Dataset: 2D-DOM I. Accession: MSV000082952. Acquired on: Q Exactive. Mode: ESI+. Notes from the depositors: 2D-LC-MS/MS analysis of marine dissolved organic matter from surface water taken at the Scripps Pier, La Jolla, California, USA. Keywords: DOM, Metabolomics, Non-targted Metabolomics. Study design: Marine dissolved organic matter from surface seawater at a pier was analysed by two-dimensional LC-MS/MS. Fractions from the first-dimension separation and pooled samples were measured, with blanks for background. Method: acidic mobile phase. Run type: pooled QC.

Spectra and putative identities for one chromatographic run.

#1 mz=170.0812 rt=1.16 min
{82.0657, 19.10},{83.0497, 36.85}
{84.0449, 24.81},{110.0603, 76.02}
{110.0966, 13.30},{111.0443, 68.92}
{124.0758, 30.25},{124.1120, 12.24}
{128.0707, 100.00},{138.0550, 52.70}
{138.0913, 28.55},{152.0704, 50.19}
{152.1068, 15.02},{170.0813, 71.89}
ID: Ion formula C8H12NO3+; adduct and structure open. Possibly formed in the source. (p = 1.00).
Annotated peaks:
  82.0657: C5H8N+ (C3H4O3 lost)
  83.0497: C5H7O+ (C3H5NO2 lost)
  84.0449: C4H6NO+ (C4H6O2 lost)
  110.0603: C6H8NO+ (C2H4O2 lost)
  111.0443: C6H7O2+ (C2H5NO lost)
  124.0758: C7H10NO+ (CH2O2 lost)
  128.0707: C6H10NO2+ (C2H2O lost)
  138.0550: C7H8NO2+ (CH4O lost)
  152.0704: C8H10NO2+ (H2O lost)
  170.0813: C8H12NO3+ precursor

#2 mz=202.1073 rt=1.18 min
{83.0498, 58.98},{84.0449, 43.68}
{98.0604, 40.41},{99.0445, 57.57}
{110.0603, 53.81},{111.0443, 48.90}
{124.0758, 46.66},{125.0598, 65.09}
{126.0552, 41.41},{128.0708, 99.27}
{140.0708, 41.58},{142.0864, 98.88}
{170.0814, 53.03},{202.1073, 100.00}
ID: Ion formula C9H16NO4+; adduct and structure open. (p = 1.00).
Annotated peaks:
  83.0498: C5H7O+ (C4H9NO3 lost)
  84.0449: C4H6NO+ (C5H10O3 lost)
  98.0604: C5H8NO+ (C4H8O3 lost)
  99.0445: C5H7O2+ (C4H9NO2 lost)
  110.0603: C6H8NO+ (C3H8O3 lost)
  111.0443: C6H7O2+ (C3H9NO2 lost)
  124.0758: C7H10NO+ (C2H6O3 lost)
  125.0598: C7H9O2+ (C2H7NO2 lost)
  126.0552: C6H8NO2+ (C3H8O2 lost)
  128.0708: C6H10NO2+ (C3H6O2 lost)
  140.0708: C7H10NO2+ (C2H6O2 lost)
  142.0864: C7H12NO2+ (C2H4O2 lost)
  170.0814: C8H12NO3+ (CH4O lost)
  202.1073: C9H16NO4+ precursor

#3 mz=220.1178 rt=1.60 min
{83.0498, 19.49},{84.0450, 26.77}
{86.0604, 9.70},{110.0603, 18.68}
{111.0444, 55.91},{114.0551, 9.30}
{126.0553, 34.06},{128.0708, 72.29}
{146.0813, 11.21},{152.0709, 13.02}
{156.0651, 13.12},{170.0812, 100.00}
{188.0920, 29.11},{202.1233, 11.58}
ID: C9H18NO5+; most likely C9H17NO5 as [M+H]+. No structure assigned. Likely class: Organooxygen compounds. (p = 0.98).
Annotated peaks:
  83.0498: C5H7O+ (C4H11NO4 lost)
  84.0450: C4H6NO+ (C5H12O4 lost)
  86.0604: C4H8NO+ (C5H10O4 lost)
  110.0603: C6H8NO+ (C3H10O4 lost)
  111.0444: C6H7O2+ (C3H11NO3 lost)
  114.0551: C5H8NO2+ (C4H10O3 lost)
  126.0553: C6H8NO2+ (C3H10O3 lost)
  128.0708: C6H10NO2+ (C3H8O3 lost)
  146.0813: C6H12NO3+ (C3H6O2 lost)
  152.0709: C8H10NO2+ (CH8O3 lost)
  156.0651: C7H10NO3+ (C2H8O2 lost)
  170.0812: C8H12NO3+ (CH6O2 lost)
  188.0920: C8H14NO4+ (CH4O lost)

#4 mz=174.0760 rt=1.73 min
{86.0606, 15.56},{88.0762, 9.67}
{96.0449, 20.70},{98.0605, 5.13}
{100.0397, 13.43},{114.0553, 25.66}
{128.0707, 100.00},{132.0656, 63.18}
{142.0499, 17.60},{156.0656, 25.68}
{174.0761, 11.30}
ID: C7H12NO4+; most likely C7H11NO4 as [M+H]+. No structure assigned. Likely class: Carboxylic acids and derivatives. (p = 1.00).
Annotated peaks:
  86.0606: C4H8NO+ (C3H4O3 lost)
  88.0762: C4H10NO+ (C3H2O3 lost)
  96.0449: C5H6NO+ (C2H6O3 lost)
  98.0605: C5H8NO+ (C2H4O3 lost)
  100.0397: C4H6NO2+ (C3H6O2 lost)
  114.0553: C5H8NO2+ (C2H4O2 lost)
  128.0707: C6H10NO2+ (CH2O2 lost)
  132.0656: C5H10NO3+ (C2H2O lost)
  142.0499: C6H8NO3+ (CH4O lost)
  156.0656: C7H10NO3+ (H2O lost)
  174.0761: C7H12NO4+ precursor

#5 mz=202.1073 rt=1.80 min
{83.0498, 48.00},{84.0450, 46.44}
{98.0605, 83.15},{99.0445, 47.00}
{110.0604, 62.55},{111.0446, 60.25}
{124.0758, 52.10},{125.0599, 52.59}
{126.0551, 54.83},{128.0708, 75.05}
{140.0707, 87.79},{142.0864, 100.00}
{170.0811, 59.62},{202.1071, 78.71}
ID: Ion formula C9H16NO4+; adduct and structure open. (p = 1.00).
Annotated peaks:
  83.0498: C5H7O+ (C4H9NO3 lost)
  84.0450: C4H6NO+ (C5H10O3 lost)
  98.0605: C5H8NO+ (C4H8O3 lost)
  99.0445: C5H7O2+ (C4H9NO2 lost)
  110.0604: C6H8NO+ (C3H8O3 lost)
  111.0446: C6H7O2+ (C3H9NO2 lost)
  124.0758: C7H10NO+ (C2H6O3 lost)
  125.0599: C7H9O2+ (C2H7NO2 lost)
  126.0551: C6H8NO2+ (C3H8O2 lost)
  128.0708: C6H10NO2+ (C3H6O2 lost)
  140.0707: C7H10NO2+ (C2H6O2 lost)
  142.0864: C7H12NO2+ (C2H4O2 lost)
  170.0811: C8H12NO3+ (CH4O lost)
  202.1071: C9H16NO4+ precursor

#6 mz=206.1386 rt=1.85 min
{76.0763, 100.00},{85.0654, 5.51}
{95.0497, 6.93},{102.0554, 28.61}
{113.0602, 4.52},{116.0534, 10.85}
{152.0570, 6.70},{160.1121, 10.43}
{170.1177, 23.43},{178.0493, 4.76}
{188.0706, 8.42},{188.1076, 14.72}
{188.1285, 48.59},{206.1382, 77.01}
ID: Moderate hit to Dexpanthenol, C(=O)(NCCCO)C(O)C(C)(C)CO; C9H19NO4 as [M+H]+. The formula is firmer than the structure. Class: Lipids and lipid-like molecules / Fatty Acyls.
Annotated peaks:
  76.0763: C3H10NO+ (C6H10O3 lost)
  85.0654: C5H9O+ (C4H11NO3 lost)
  95.0497: C6H7O+ (C3H13NO3 lost)
  102.0554: C4H8NO2+ (C5H12O2 lost)
  113.0602: C6H9O2+ (C3H11NO2 lost)
  170.1177: C9H16NO2+ (2 H2O lost)
  188.1285: C9H18NO3+ (H2O lost)
  206.1382: C9H20NO4+ precursor

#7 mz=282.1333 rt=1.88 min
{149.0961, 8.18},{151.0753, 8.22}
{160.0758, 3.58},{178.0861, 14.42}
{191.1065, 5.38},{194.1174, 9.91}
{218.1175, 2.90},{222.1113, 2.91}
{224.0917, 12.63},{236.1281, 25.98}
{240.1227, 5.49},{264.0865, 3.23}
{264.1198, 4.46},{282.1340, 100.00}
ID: C14H20NO5+; most likely C14H19NO5 as [M+H]+. No structure assigned. Likely class: Carboxylic acids and derivatives. (p = 0.95).
Ranked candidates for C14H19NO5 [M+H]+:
  CC(=O)C=CC=C(C)C1CNC(C(=O)O)C1CC(=O)O (in silico) 22%
  not listed 78%
Annotated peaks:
  149.0961: C10H13O+ (C4H7NO4 lost)
  151.0753: C9H11O2+ (C5H9NO3 lost)
  160.0758: C10H10NO+ (C4H10O4 lost)
  178.0861: C10H12NO2+ (C4H8O3 lost)
  191.1065: C12H15O2+ (C2H5NO3 lost)
  194.1174: C11H16NO2+ (C3H4O3 lost)
  218.1175: C13H16NO2+ (CH2O2 + H2O lost)
  224.0917: C11H14NO4+ (C3H6O lost)
  236.1281: C13H18NO3+ (CH2O2 lost)
  240.1227: C12H18NO4+ (C2H2O lost)
  282.1340: C14H20NO5+ precursor

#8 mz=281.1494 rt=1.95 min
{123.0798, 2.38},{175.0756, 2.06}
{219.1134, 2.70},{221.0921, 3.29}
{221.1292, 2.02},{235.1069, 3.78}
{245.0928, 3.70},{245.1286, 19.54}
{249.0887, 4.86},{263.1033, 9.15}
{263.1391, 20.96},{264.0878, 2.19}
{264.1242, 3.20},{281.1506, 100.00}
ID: Ion formula C14H21N2O4+; adduct and structure open. (p = 0.95).
Annotated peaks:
  123.0798: C8H11O+ (C6H10N2O3 lost)
  175.0756: C11H11O2+ (C3H10N2O2 lost)
  219.1134: C12H15N2O2+ (C2H6O2 lost)
  221.0921: C11H13N2O3+ (C3H8O lost)
  221.1292: C12H17N2O2+ (C2H4O2 lost)
  245.1286: C14H17N2O2+ (2 H2O lost)
  263.1391: C14H19N2O3+ (H2O lost)
  264.1242: C14H18NO4+ (NH3 lost)
  281.1506: C14H21N2O4+ precursor

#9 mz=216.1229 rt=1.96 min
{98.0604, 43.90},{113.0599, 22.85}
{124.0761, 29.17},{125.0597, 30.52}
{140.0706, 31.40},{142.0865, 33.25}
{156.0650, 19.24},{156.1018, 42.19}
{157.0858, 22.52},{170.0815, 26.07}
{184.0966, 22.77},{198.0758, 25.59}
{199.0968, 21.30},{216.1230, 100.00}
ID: Ion formula C10H18NO4+; adduct and structure open. (p = 1.00).
Annotated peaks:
  98.0604: C5H8NO+ (C5H10O3 lost)
  113.0599: C6H9O2+ (C4H9NO2 lost)
  124.0761: C7H10NO+ (C3H8O3 lost)
  125.0597: C7H9O2+ (C3H9NO2 lost)
  140.0706: C7H10NO2+ (C3H8O2 lost)
  142.0865: C7H12NO2+ (C3H6O2 lost)
  156.0650: C7H10NO3+ (C3H8O lost)
  156.1018: C8H14NO2+ (C2H4O2 lost)
  157.0858: C8H13O3+ (C2H5NO lost)
  170.0815: C8H12NO3+ (C2H6O lost)
  184.0966: C9H14NO3+ (CH4O lost)
  199.0968: C10H15O4+ (NH3 lost)
  216.1230: C10H18NO4+ precursor

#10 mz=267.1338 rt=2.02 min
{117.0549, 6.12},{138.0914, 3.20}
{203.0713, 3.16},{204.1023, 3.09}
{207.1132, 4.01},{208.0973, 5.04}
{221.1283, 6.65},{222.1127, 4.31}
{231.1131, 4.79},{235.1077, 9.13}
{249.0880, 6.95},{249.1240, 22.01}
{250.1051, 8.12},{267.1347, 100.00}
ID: Ion formula C13H19N2O4+; adduct and structure open. (p = 0.95).
Annotated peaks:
  117.0549: C5H9O3+ (C8H10N2O lost)
  138.0914: C8H12NO+ (C5H7NO3 lost)
  203.0713: C12H11O3+ (CH8N2O lost)
  204.1023: C12H14NO2+ (CH5NO2 lost)
  207.1132: C11H15N2O2+ (C2H4O2 lost)
  208.0973: C11H14NO3+ (C2H5NO lost)
  221.1283: C12H17N2O2+ (CH2O2 lost)
  222.1127: C12H16NO3+ (CH3NO lost)
  231.1131: C13H15N2O2+ (2 H2O lost)
  235.1077: C12H15N2O3+ (CH4O lost)
  249.1240: C13H17N2O3+ (H2O lost)
  267.1347: C13H19N2O4+ precursor

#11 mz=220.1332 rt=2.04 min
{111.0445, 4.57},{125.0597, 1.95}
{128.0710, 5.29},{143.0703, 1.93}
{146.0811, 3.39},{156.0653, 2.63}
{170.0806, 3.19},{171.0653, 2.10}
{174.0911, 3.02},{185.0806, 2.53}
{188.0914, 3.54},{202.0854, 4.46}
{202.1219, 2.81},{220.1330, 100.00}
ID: Ion formula C13H18NO2+; adduct and structure open. (p = 0.98).
Ranked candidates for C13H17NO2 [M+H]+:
  Pethidinic acid, CN1CCC(C(=O)O)(c2ccccc2)CC1 22%
  not listed 78%
Annotated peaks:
  111.0445: C6H7O2+ (C7H11N lost)
  125.0597: C7H9O2+ (C6H9N lost)
  128.0710: C6H10NO2+ (C7H8 lost)
  174.0911: C11H12NO+ (C2H6O lost)
  220.1330: C13H18NO2+ precursor

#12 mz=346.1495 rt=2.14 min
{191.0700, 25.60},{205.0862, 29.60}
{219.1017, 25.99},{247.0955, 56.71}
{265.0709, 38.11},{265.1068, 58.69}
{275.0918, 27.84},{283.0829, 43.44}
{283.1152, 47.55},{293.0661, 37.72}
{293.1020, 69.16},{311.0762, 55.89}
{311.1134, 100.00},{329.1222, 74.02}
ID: C15H24NO8+; most likely C15H20O8 as [M+NH4]+. No structure assigned. (p = 0.93).
Annotated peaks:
  205.0862: C12H13O3+ (C3H11NO5 lost)
  219.1017: C13H15O3+ (C2H9NO5 lost)
  265.0709: C13H13O6+ (C2H11NO2 lost)
  265.1068: C14H17O5+ (CH7NO3 lost)
  275.0918: C15H15O5+ (H9NO3 lost)
  283.0829: C13H15O7+ (C2H9NO lost)
  293.1020: C15H17O6+ (2 H2O + NH3 lost)
  311.1134: C15H19O7+ (H2O + NH3 lost)

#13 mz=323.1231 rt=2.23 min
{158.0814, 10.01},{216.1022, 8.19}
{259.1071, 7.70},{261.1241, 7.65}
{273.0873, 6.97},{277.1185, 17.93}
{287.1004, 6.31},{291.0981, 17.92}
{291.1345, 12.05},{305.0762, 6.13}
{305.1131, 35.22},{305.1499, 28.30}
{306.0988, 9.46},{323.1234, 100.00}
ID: Ion formula C15H19N2O6+; adduct and structure open. (p = 0.99).
Annotated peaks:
  158.0814: C7H12NO3+ (C8H7NO3 lost)
  216.1022: C13H14NO2+ (C2H5NO4 lost)
  261.1241: C14H17N2O3+ (CH2O3 lost)
  273.0873: C14H13N2O4+ (CH6O2 lost)
  277.1185: C14H17N2O4+ (CH2O2 lost)
  291.0981: C14H15N2O5+ (CH4O lost)
  305.1131: C15H17N2O5+ (H2O lost)
  306.0988: C15H16NO6+ (NH3 lost)
  323.1234: C15H19N2O6+ precursor

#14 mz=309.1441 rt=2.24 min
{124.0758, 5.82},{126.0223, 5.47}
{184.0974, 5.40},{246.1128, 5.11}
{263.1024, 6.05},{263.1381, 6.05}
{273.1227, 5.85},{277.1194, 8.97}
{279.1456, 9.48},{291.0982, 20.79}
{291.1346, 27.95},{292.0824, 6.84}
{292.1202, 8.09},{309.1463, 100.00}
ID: Ion formula C15H21N2O5+; adduct and structure open. (p = 0.98).
Annotated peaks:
  124.0758: C7H10NO+ (C8H11NO4 lost)
  184.0974: C9H14NO3+ (C6H7NO2 lost)
  246.1128: C14H16NO3+ (CH5NO2 lost)
  263.1024: C13H15N2O4+ (C2H6O lost)
  277.1194: C14H17N2O4+ (CH4O lost)
  291.1346: C15H19N2O4+ (H2O lost)
  309.1463: C15H21N2O5+ precursor

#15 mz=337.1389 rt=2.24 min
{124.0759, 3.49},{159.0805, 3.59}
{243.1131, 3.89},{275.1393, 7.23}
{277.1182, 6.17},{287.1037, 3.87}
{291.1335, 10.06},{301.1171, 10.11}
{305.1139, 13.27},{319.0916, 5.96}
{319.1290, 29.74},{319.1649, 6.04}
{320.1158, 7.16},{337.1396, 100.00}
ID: Ion formula C16H21N2O6+; adduct and structure open. (p = 0.99).
Annotated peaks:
  124.0759: C7H10NO+
  159.0805: C11H11O+ (C5H10N2O5 lost)
  243.1131: C14H15N2O2+ (C2H6O4 lost)
  275.1393: C15H19N2O3+ (CH2O3 lost)
  277.1182: C14H17N2O4+ (C2H4O2 lost)
  287.1037: C15H15N2O4+ (CH6O2 lost)
  305.1139: C15H17N2O5+ (CH4O lost)
  319.1290: C16H19N2O5+ (H2O lost)
  337.1396: C16H21N2O6+ precursor

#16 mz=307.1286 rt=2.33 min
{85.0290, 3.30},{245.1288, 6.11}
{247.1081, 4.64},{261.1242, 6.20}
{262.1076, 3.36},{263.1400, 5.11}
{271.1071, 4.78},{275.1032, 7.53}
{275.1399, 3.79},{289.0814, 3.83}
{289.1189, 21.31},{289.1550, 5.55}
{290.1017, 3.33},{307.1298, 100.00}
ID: Ion formula C15H19N2O5+; adduct and structure open. (p = 1.00).
Annotated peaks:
  85.0290: C4H5O2+
  245.1288: C14H17N2O2+ (CH2O3 lost)
  247.1081: C13H15N2O3+ (C2H4O2 lost)
  261.1242: C14H17N2O3+ (CH2O2 lost)
  262.1076: C14H16NO4+ (CH3NO lost)
  263.1400: C14H19N2O3+ (CO2 lost)
  275.1032: C14H15N2O4+ (CH4O lost)
  289.1189: C15H17N2O4+ (H2O lost)
  307.1298: C15H19N2O5+ precursor

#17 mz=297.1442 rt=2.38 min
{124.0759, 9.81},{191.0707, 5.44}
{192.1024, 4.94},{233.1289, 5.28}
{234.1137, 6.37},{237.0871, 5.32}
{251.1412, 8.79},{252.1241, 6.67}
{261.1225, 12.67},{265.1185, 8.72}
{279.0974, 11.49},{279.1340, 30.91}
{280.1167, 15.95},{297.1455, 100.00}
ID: Ion formula C14H21N2O5+; adduct and structure open. (p = 0.98).
Annotated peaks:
  124.0759: C7H10NO+ (C7H11NO4 lost)
  191.0707: C11H11O3+ (C3H10N2O2 lost)
  192.1024: C11H14NO2+ (C3H7NO3 lost)
  233.1289: C13H17N2O2+ (CH2O2 + H2O lost)
  234.1137: C13H16NO3+ (CH5NO2 lost)
  237.0871: C11H13N2O4+ (C3H8O lost)
  252.1241: C13H18NO4+ (CH3NO lost)
  265.1185: C13H17N2O4+ (CH4O lost)
  279.1340: C14H19N2O4+ (H2O lost)
  297.1455: C14H21N2O5+ precursor

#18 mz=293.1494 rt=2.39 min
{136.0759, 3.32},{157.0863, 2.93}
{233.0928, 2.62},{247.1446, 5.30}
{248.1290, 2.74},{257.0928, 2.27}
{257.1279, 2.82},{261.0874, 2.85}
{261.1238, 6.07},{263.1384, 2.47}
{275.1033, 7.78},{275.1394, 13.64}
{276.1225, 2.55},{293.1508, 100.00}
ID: Ion formula C15H21N2O4+; adduct and structure open. (p = 1.00).
Annotated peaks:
  136.0759: C8H10NO+ (C7H11NO3 lost)
  157.0863: C8H13O3+ (C7H8N2O lost)
  233.0928: C12H13N2O3+ (C3H8O lost)
  247.1446: C14H19N2O2+ (CH2O2 lost)
  248.1290: C14H18NO3+ (CH3NO lost)
  261.1238: C14H17N2O3+ (CH4O lost)
  275.1394: C15H19N2O3+ (H2O lost)
  293.1508: C15H21N2O4+ precursor

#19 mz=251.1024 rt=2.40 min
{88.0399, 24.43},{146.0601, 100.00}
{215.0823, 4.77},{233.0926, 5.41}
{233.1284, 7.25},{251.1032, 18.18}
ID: C12H15N2O4+; most likely C12H14N2O4 as [M+H]+. No structure assigned. (p = 0.79).
Ranked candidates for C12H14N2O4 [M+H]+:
  COC(=O)C(N)CC1(O)C(=O)Nc2ccccc21 (in silico) 10%
  not listed 90%
Annotated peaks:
  88.0399: C3H6NO2+ (C9H9NO2 lost)
  146.0601: C9H8NO+ (C3H7NO3 lost)
  215.0823: C12H11N2O2+ (2 H2O lost)
  233.0926: C12H13N2O3+ (H2O lost)
  251.1032: C12H15N2O4+ precursor

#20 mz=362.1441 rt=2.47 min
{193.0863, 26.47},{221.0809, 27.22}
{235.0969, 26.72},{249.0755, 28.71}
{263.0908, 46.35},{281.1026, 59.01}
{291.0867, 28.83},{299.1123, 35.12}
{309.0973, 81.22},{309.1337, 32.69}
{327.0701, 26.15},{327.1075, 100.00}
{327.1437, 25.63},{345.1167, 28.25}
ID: C15H24NO9+; most likely C15H20O9 as [M+NH4]+. No structure assigned. (p = 0.94).
Annotated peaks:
  193.0863: C11H13O3+ (C4H11NO6 lost)
  221.0809: C12H13O4+ (C3H11NO5 lost)
  235.0969: C13H15O4+ (C2H9NO5 lost)
  249.0755: C13H13O5+ (C2H11NO4 lost)
  281.1026: C14H17O6+ (CH7NO3 lost)
  291.0867: C15H15O6+ (H9NO3 lost)
  299.1123: C14H19O7+ (CH5NO2 lost)
  309.0973: C15H17O7+ (2 H2O + NH3 lost)
  327.1075: C15H19O8+ (H2O + NH3 lost)

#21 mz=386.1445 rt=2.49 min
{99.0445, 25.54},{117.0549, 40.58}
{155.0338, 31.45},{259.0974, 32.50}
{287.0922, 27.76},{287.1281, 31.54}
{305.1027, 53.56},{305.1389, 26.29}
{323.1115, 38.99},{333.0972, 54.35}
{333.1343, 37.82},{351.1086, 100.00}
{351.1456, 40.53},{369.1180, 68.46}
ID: Ion formula C17H24NO9+; adduct and structure open. (p = 1.00).
Annotated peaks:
  99.0445: C5H7O2+
  117.0549: C5H9O3+
  155.0338: C7H7O4+
  259.0974: C15H15O4+ (C2H9NO5 lost)
  287.0922: C16H15O5+ (CH9NO4 lost)
  305.1027: C16H17O6+ (CH7NO3 lost)
  333.0972: C17H17O7+ (2 H2O + NH3 lost)
  351.1086: C17H19O8+ (H2O + NH3 lost)
  369.1180: C17H21O9+ (NH3 lost)

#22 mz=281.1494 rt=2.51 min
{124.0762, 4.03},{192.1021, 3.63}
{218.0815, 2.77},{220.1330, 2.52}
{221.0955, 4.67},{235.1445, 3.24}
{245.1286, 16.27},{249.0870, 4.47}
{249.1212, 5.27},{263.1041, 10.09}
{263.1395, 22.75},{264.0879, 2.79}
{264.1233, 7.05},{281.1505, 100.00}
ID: Ion formula C14H21N2O4+; adduct and structure open. (p = 1.00).
Annotated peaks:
  124.0762: C7H10NO+ (C7H11NO3 lost)
  192.1021: C11H14NO2+ (C3H7NO2 lost)
  218.0815: C12H12NO3+ (C2H9NO lost)
  220.1330: C13H18NO2+ (CH3NO2 lost)
  235.1445: C13H19N2O2+ (CH2O2 lost)
  245.1286: C14H17N2O2+ (2 H2O lost)
  263.1395: C14H19N2O3+ (H2O lost)
  264.1233: C14H18NO4+ (NH3 lost)
  281.1505: C14H21N2O4+ precursor

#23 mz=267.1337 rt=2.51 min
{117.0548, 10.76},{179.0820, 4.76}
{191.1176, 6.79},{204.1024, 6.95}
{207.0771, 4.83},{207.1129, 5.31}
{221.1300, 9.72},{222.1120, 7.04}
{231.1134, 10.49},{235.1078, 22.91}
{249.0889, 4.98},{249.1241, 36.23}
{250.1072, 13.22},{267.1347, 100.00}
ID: Ion formula C13H19N2O4+; adduct and structure open. (p = 0.95).
Annotated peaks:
  117.0548: C5H9O3+ (C8H10N2O lost)
  179.0820: C9H11N2O2+ (C4H8O2 lost)
  191.1176: C11H15N2O+ (C2H4O3 lost)
  204.1024: C12H14NO2+ (CH5NO2 lost)
  207.0771: C10H11N2O3+ (C3H8O lost)
  207.1129: C11H15N2O2+ (C2H4O2 lost)
  221.1300: C12H17N2O2+ (CH2O2 lost)
  231.1134: C13H15N2O2+ (2 H2O lost)
  235.1078: C12H15N2O3+ (CH4O lost)
  249.1241: C13H17N2O3+ (H2O lost)
  250.1072: C13H16NO4+ (NH3 lost)
  267.1347: C13H19N2O4+ precursor

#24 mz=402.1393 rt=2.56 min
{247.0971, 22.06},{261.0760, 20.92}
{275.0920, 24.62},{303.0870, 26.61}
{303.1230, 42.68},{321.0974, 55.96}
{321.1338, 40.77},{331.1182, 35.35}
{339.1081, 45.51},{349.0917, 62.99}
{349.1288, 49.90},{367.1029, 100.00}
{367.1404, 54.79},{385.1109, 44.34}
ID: C17H24NO10+; most likely C17H20O10 as [M+NH4]+. No structure assigned. (p = 0.95).
Annotated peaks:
  247.0971: C14H15O4+ (C3H9NO6 lost)
  261.0760: C14H13O5+ (C3H11NO5 lost)
  275.0920: C15H15O5+ (C2H9NO5 lost)
  303.0870: C16H15O6+ (CH9NO4 lost)
  321.0974: C16H17O7+ (CH7NO3 lost)
  339.1081: C16H19O8+ (CH5NO2 lost)
  349.0917: C17H17O8+ (2 H2O + NH3 lost)
  367.1029: C17H19O9+ (H2O + NH3 lost)

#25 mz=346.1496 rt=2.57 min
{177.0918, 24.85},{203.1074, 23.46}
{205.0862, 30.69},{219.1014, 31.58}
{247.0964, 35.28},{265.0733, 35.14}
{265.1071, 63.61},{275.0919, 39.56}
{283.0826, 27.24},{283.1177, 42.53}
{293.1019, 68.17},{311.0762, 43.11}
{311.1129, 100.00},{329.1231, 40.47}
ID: C15H24NO8+; most likely C15H20O8 as [M+NH4]+. No structure assigned. (p = 0.98).
Annotated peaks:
  177.0918: C11H13O2+ (C4H11NO6 lost)
  203.1074: C13H15O2+ (C2H9NO6 lost)
  205.0862: C12H13O3+ (C3H11NO5 lost)
  219.1014: C13H15O3+ (C2H9NO5 lost)
  247.0964: C14H15O4+ (CH9NO4 lost)
  265.1071: C14H17O5+ (CH7NO3 lost)
  275.0919: C15H15O5+ (H9NO3 lost)
  283.0826: C13H15O7+ (C2H9NO lost)
  283.1177: C14H19O6+ (CH5NO2 lost)
  293.1019: C15H17O6+ (2 H2O + NH3 lost)
  311.1129: C15H19O7+ (H2O + NH3 lost)
  329.1231: C15H21O8+ (NH3 lost)

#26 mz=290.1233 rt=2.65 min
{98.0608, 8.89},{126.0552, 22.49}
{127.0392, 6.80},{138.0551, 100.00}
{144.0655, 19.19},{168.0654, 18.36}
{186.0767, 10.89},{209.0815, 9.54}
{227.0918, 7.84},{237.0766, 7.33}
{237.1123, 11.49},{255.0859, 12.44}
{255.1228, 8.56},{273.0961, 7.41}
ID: Ion formula C12H20NO7+; adduct and structure open. Likely class: Organooxygen compounds. (p = 1.00).
Ranked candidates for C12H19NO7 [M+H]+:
  C=C(C)C(=O)OC1OC(CO)C(O)C(O)C1NC(C)=O 13%
  CC(=O)N(C(=O)C1CC1)C1C(O)OC(CO)C(O)C1O (in silico) 4%
  C=C(C)C(=O)OCC1OC(O)C(NC(C)=O)C(O)C1O 3%
  not listed 80%
Annotated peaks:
  98.0608: C5H8NO+ (C7H12O6 lost)
  126.0552: C6H8NO2+ (C6H12O5 lost)
  127.0392: C6H7O3+ (C6H13NO4 lost)
  138.0551: C7H8NO2+ (C5H12O5 lost)
  144.0655: C6H10NO3+ (C6H10O4 lost)
  168.0654: C8H10NO3+ (C4H10O4 lost)
  186.0767: C8H12NO4+ (C4H8O3 lost)
  209.0815: C11H13O4+ (CH7NO3 lost)
  227.0918: C11H15O5+ (CH5NO2 lost)
  237.0766: C12H13O5+ (2 H2O + NH3 lost)

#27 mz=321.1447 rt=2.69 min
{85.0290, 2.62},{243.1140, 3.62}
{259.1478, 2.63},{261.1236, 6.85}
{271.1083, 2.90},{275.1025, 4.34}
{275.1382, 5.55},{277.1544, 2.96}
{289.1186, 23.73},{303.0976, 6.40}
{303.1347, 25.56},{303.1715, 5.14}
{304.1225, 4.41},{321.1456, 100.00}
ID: Ion formula C16H21N2O5+; adduct and structure open. (p = 1.00).
Annotated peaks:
  85.0290: C4H5O2+
  243.1140: C14H15N2O2+ (C2H6O3 lost)
  261.1236: C14H17N2O3+ (C2H4O2 lost)
  271.1083: C15H15N2O3+ (CH6O2 lost)
  275.1025: C14H15N2O4+ (C2H6O lost)
  277.1544: C15H21N2O3+ (CO2 lost)
  289.1186: C15H17N2O4+ (CH4O lost)
  303.1347: C16H19N2O4+ (H2O lost)
  321.1456: C16H21N2O5+ precursor

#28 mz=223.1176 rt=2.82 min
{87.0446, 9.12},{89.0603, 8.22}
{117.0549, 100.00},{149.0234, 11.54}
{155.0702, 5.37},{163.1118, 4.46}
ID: C9H19O6+; most likely C9H18O6 as [M+H]+. No structure assigned. (p = 0.98).
Annotated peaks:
  87.0446: C4H7O2+ (C5H12O4 lost)
  89.0603: C4H9O2+ (C5H10O4 lost)
  117.0549: C5H9O3+ (C4H10O3 lost)
  155.0702: C8H11O3+ (CH8O3 lost)

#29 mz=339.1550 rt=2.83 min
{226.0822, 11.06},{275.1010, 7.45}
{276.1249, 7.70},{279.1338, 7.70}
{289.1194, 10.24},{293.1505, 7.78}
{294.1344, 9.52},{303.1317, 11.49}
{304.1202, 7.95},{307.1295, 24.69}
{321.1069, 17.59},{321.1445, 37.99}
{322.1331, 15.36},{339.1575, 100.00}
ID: Ion formula C16H23N2O6+; adduct and structure open. (p = 0.94).
Ranked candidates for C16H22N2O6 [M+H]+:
  Pyriferine b, C=C1CCC(OC)C(=O)C1=C(O)C1(C)NC(=O)CCC(N)C(=O)O1 13%
  not listed 87%
Annotated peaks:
  279.1338: C14H19N2O4+ (C2H4O2 lost)
  289.1194: C15H17N2O4+ (CH6O2 lost)
  293.1505: C15H21N2O4+ (CH2O2 lost)
  294.1344: C15H20NO5+ (CH3NO lost)
  307.1295: C15H19N2O5+ (CH4O lost)
  321.1445: C16H21N2O5+ (H2O lost)
  339.1575: C16H23N2O6+ precursor

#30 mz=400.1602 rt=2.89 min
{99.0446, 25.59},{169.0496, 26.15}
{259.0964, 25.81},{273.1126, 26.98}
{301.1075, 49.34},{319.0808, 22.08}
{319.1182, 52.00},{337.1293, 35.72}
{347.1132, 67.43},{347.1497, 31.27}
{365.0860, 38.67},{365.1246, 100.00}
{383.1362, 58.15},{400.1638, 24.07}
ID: C18H26NO9+; most likely C18H22O9 as [M+NH4]+. No structure assigned. (p = 0.96).
Annotated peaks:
  99.0446: C5H7O2+
  169.0496: C8H9O4+
  259.0964: C15H15O4+ (C3H11NO5 lost)
  273.1126: C16H17O4+ (C2H9NO5 lost)
  301.1075: C17H17O5+ (CH9NO4 lost)
  319.1182: C17H19O6+ (CH7NO3 lost)
  337.1293: C17H21O7+ (CH5NO2 lost)
  347.1132: C18H19O7+ (2 H2O + NH3 lost)
  365.1246: C18H21O8+ (H2O + NH3 lost)
  400.1638: C18H26NO9+ precursor
